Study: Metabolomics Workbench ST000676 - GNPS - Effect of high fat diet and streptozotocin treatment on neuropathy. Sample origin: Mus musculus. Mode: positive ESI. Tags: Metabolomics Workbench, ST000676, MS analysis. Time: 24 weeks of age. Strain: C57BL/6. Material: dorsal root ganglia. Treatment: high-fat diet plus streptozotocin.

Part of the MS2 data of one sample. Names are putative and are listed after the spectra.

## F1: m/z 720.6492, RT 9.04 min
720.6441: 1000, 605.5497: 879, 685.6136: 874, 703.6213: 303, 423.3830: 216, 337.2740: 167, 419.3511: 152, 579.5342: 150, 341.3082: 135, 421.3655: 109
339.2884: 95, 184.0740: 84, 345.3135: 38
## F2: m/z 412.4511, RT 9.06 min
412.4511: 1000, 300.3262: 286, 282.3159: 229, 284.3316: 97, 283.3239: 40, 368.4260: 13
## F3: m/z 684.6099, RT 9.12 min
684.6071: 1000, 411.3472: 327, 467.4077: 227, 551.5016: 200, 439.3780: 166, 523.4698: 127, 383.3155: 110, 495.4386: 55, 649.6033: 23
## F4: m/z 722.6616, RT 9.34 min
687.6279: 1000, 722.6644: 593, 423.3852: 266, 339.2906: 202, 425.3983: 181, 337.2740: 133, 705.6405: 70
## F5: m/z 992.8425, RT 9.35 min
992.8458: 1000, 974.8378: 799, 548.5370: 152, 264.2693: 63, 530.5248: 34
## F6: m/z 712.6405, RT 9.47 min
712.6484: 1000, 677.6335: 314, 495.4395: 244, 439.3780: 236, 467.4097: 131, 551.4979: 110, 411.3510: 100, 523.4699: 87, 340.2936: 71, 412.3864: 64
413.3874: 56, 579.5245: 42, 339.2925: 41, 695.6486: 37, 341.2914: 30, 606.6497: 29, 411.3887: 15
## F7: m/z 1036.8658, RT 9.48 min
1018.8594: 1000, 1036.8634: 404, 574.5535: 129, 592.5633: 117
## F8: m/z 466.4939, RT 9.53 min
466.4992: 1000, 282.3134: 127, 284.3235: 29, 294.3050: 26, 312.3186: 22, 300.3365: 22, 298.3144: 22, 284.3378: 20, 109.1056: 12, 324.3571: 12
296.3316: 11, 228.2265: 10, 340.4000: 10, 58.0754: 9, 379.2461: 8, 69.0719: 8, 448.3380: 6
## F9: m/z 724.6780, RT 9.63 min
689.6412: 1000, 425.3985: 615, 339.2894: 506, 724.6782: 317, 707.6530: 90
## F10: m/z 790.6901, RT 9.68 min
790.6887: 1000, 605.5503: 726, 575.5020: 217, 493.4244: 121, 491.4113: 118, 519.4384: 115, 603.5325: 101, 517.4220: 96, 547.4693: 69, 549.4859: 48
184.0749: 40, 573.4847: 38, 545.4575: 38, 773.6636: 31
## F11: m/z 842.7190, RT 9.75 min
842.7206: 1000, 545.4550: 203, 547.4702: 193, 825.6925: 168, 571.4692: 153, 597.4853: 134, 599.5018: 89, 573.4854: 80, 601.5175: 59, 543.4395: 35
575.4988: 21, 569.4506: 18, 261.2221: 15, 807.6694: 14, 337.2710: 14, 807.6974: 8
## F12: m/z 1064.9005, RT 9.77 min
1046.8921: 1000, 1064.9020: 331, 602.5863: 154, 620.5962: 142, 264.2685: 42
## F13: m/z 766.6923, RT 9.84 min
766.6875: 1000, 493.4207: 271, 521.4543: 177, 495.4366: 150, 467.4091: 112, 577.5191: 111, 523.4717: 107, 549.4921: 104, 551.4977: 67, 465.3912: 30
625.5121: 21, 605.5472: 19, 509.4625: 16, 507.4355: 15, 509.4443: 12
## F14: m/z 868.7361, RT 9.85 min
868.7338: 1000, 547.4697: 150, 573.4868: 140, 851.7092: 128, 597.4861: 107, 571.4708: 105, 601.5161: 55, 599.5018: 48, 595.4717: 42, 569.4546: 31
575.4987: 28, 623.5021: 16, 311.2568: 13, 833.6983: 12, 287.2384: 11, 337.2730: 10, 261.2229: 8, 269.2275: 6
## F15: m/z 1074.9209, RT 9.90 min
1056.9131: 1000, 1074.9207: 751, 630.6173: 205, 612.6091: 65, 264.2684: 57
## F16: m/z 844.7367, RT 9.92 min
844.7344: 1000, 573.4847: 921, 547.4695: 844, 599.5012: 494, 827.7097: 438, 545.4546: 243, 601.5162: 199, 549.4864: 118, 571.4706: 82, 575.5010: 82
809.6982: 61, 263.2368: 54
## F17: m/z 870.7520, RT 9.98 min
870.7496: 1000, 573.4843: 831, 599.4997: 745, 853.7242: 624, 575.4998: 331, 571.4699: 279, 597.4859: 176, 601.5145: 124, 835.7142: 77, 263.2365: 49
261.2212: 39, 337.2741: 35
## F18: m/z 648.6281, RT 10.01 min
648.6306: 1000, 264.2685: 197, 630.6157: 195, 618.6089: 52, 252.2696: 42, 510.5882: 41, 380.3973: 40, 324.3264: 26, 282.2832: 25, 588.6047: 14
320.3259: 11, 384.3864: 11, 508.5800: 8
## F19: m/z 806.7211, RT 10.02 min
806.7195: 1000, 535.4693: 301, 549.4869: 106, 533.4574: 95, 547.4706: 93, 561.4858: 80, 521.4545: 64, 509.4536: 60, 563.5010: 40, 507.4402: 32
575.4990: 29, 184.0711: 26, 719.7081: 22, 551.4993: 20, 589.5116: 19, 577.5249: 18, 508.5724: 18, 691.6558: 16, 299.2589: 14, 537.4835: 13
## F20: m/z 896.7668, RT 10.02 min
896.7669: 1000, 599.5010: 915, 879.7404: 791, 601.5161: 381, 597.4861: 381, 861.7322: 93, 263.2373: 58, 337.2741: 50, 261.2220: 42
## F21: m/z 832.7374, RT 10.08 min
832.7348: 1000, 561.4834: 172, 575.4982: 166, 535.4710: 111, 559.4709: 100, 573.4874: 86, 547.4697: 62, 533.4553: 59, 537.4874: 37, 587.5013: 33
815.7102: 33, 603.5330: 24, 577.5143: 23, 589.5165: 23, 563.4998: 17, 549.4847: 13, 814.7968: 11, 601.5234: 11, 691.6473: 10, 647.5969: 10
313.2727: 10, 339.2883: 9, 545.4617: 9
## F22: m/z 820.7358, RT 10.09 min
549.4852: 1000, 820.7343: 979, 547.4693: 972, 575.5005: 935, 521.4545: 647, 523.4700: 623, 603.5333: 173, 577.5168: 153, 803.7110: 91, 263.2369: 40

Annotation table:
F1 (720.6492): Fragments are those of a diacylglycerol. Mass fits DG 42:3, C45H82O5, as [M+NH4]+.
Fragment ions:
720.6441 precursor
703.6213 C45H83O5+
685.6136 C45H81O4+
605.5497 C39H73O4+
579.5342 C37H71O4+
423.3830 C27H51O3+
421.3655 C27H49O3+
419.3511 C27H47O3+
345.3135 C24H41O+
341.3082 C24H39N+•
339.2884 C21H39O3+
337.2740 C21H37O3+
F2 (412.4511): Likely formula C27H58NO ([M]+, ion C27H58NO+). Likely class: Organonitrogen compounds.
Fragment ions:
412.4511 precursor
368.4260 C25H54N+
300.3262 C19H42NO+
284.3316 C19H42N+
282.3159 C19H40N+
F3 (684.6099): Lipid: TG 38:0 (C41H78O6, [M+NH4]+).
Fragment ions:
684.6071 precursor
551.5016 C35H67O4+
523.4698 C33H63O4+
495.4386 C31H59O4+
467.4077 C29H55O4+
439.3780 C27H51O4+
411.3472 C25H47O4+
383.3155 C23H43O4+
F4 (722.6616): DG 42:2, C45H84O5, [M+NH4]+; diacylglycerol by its class-specific fragments.
Fragment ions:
722.6644 precursor
705.6405 C45H85O5+
687.6279 C45H83O4+
425.3983 C27H53O3+
423.3852 C27H51O3+
339.2906 C21H39O3+
337.2740 C21H37O3+
F5 (992.8425): Likely formula C60H113NO9 ([M+H]+, ion C60H114NO9+). Likely class: Sphingolipids.
Fragment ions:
992.8458 precursor
974.8378 C60H112NO8+
548.5370 C36H70NO2+
264.2693 C18H34N+
Ranked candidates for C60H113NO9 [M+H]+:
CCCCCCCCC=CCCCCCCCC(=O)OCC1OC(OCC(NC(=O)CCCCCCCCCCCCCCCCC)C(O)C=CCCCCCCCCCCCCC)C(O)C(O)C1O (in silico) 0.09
CCCCCCC=CCCCCCCCCCC(=O)OC1C(OCC(NC(=O)CCCCCCCCCCCCCCCCC)C(O)C=CCCCCCCCCCCCCC)OC(CO)C(O)C1O (in silico) 0.06
other 0.85
F6 (712.6405): Composition C43H86NO6+; not identified further. Likely class: Glycerolipids.
Fragment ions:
712.6484 precursor
523.4699 C33H63O4+
495.4395 C31H59O4+
467.4097 C29H55O4+
439.3780 C27H51O4+
339.2925 C24H37N+•
F7 (1036.8658): Likely formula C62H117NO10 ([M+H]+, ion C62H118NO10+). (p = 0.98).
Fragment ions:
1018.8594 C62H116NO9+
592.5633 C38H74NO3+
574.5535 C38H72NO2+
Ranked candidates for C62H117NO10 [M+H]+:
CCCCCCC=CCCCCCCCCCC(=O)OC1C(OCC(NC(=O)C(O)CCCCCCCCCCCCCCCCCC)C(O)C=CCCCCCCCCCCCCC)OC(CO)C(O)C1O 0.30
CCCCCCC=CCCCCCCCCCC(=O)OC1C(OCC(NC(=O)C(O)CCCCCCCCCCCCCCCCCCCC)C(O)C=CCCCCCCCCCCC)OC(CO)C(O)C1O 0.05
other 0.65
F8 (466.4939): Not annotated.
F9 (724.6780): Head-group and chain ions give diacylglycerol: DG 18:1_24:0, C45H86O5, [M+NH4]+.
Fragment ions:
724.6782 precursor
707.6530 C45H87O5+
689.6412 C45H85O4+
425.3985 C27H53O3+
339.2894 C21H39O3+
F10 (790.6901): [M+NH4]+ of TG 46:3, C49H88O6 (rule-based lipid annotation).
Fragment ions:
790.6887 precursor
773.6636 C49H89O6+
605.5503 C39H73O4+
603.5325 C39H71O4+
575.5020 C37H67O4+
573.4847 C37H65O4+
549.4859 C35H65O4+
547.4693 C35H63O4+
545.4575 C35H61O4+
519.4384 C33H59O4+
517.4220 C33H57O4+
493.4244 C31H57O4+
491.4113 C31H55O4+
F11 (842.7190): Level 3: TG 50:5 | C53H92O6 | [M+NH4]+.
Fragment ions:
842.7206 precursor
825.6925 C53H93O6+
601.5175 C39H69O4+
599.5018 C39H67O4+
597.4853 C39H65O4+
573.4854 C37H65O4+
571.4692 C37H63O4+
547.4702 C35H63O4+
545.4550 C35H61O4+
543.4395 C35H59O4+
261.2221 C18H29O+
F12 (1064.9005): Likely formula C64H121NO10 ([M+H]+, ion C64H122NO10+). Likely class: Sphingolipids. (p = 0.98).
Fragment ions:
1064.9020 precursor
1046.8921 C64H120NO9+
620.5962 C40H78NO3+
602.5863 C40H76NO2+
264.2685 C18H34N+
Ranked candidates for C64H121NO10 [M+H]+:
CCCCCCC=CCCCCCCCCCC(=O)OC1C(OCC(NC(=O)C(O)CCCCCCCCCCCCCCCCCCCC)C(O)C=CCCCCCCCCCCCCC)OC(CO)C(O)C1O 0.29
other 0.71
F13 (766.6923): Lipid: TG 44:1 (C47H88O6, [M+NH4]+).
Fragment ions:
766.6875 precursor
605.5472 C39H73O4+
577.5191 C37H69O4+
549.4921 C35H65O4+
523.4717 C33H63O4+
521.4543 C33H61O4+
467.4091 C29H55O4+
465.3912 C29H53O4+
F14 (868.7361): triacylglycerol; TG 52:6; C55H94O6; [M+NH4]+.
Fragment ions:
868.7338 precursor
851.7092 C55H95O6+
833.6983 C55H93O5+
623.5021 C41H67O4+
601.5161 C39H69O4+
599.5018 C39H67O4+
597.4861 C39H65O4+
595.4717 C39H63O4+
573.4868 C37H65O4+
571.4708 C37H63O4+
569.4546 C37H61O4+
547.4697 C35H63O4+
337.2730 C21H37O3+
311.2568 C19H35O3+
287.2384 C20H31O+
269.2275 C20H29+
261.2229 C18H29O+
F15 (1074.9209): Likely formula C66H123NO9 ([M+H]+, ion C66H124NO9+). Likely class: Sphingolipids.
Fragment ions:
1074.9207 precursor
1056.9131 C66H122NO8+
630.6173 C42H80NO2+
612.6091 C42H78NO+
264.2684 C18H34N+
Ranked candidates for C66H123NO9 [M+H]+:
CCCCCCC=CCCCCCCCCCC(=O)OC1C(OCC(NC(=O)CCCCCCCCCCCCCC=CCCCCCCCC)C(O)C=CCCCCCCCCCCCCC)OC(CO)C(O)C1O (in silico) 0.17
other 0.83
F16 (844.7367): triacylglycerol; TG 50:4; C53H94O6; [M+NH4]+.
Fragment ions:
844.7344 precursor
827.7097 C53H95O6+
809.6982 C53H93O5+
601.5162 C39H69O4+
599.5012 C39H67O4+
575.5010 C37H67O4+
573.4847 C37H65O4+
571.4706 C37H63O4+
549.4864 C35H65O4+
547.4695 C35H63O4+
545.4546 C35H61O4+
263.2368 C18H31O+
F17 (870.7520): triacylglycerol; TG 52:5; C55H96O6; [M+NH4]+.
Fragment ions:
870.7496 precursor
853.7242 C55H97O6+
835.7142 C55H95O5+
599.4997 C39H67O4+
597.4859 C39H65O4+
575.4998 C37H67O4+
573.4843 C37H65O4+
571.4699 C37H63O4+
337.2741 C21H37O3+
263.2365 C18H31O+
261.2212 C18H29O+
F18 (648.6281): Likely formula C42H81NO3 ([M+H]+, ion C42H82NO3+).
Fragment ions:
648.6306 precursor
630.6157 C42H80NO2+
588.6047 C40H78NO+
508.5800 C35H74N+
384.3864 C24H50NO2+
324.3264 C21H42NO+
264.2685 C18H34N+
252.2696 C17H34N+
F19 (806.7211): [M+NH4]+ of TG 47:2, C50H92O6 (rule-based lipid annotation).
Fragment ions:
806.7195 precursor
691.6558 C45H87O4+
563.5010 C36H67O4+
561.4858 C36H65O4+
549.4869 C35H65O4+
547.4706 C35H63O4+
535.4693 C34H63O4+
533.4574 C34H61O4+
521.4545 C33H61O4+
509.4536 C32H61O4+
507.4402 C32H59O4+
299.2589 C18H35O3+
F20 (896.7668): Lipid: TG 54:6 (C57H98O6, [M+NH4]+). Only the total of carbons and double bonds is known.
Fragment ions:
896.7669 precursor
879.7404 C57H99O6+
861.7322 C57H97O5+
601.5161 C39H69O4+
599.5010 C39H67O4+
597.4861 C39H65O4+
337.2741 C21H37O3+
263.2373 C18H31O+
261.2220 C18H29O+
F21 (832.7374): triacylglycerol; TG 49:3; C52H94O6; [M+NH4]+.
Fragment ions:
832.7348 precursor
815.7102 C52H95O6+
647.5969 C42H79O4+
603.5330 C39H71O4+
601.5234 C39H69O4+
589.5165 C38H69O4+
587.5013 C38H67O4+
573.4874 C37H65O4+
563.4998 C36H67O4+
559.4709 C36H63O4+
549.4847 C35H65O4+
547.4697 C35H63O4+
537.4874 C34H65O4+
535.4710 C34H63O4+
533.4553 C34H61O4+
339.2883 C21H39O3+
313.2727 C19H37O3+
F22 (820.7358): Lipid: TG 48:2 (C51H94O6, [M+NH4]+).
Fragment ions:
820.7343 precursor
803.7110 C51H95O6+
603.5333 C39H71O4+
577.5168 C37H69O4+
575.5005 C37H67O4+
549.4852 C35H65O4+
547.4693 C35H63O4+
523.4700 C33H63O4+
521.4545 C33H61O4+
263.2369 C18H31O+
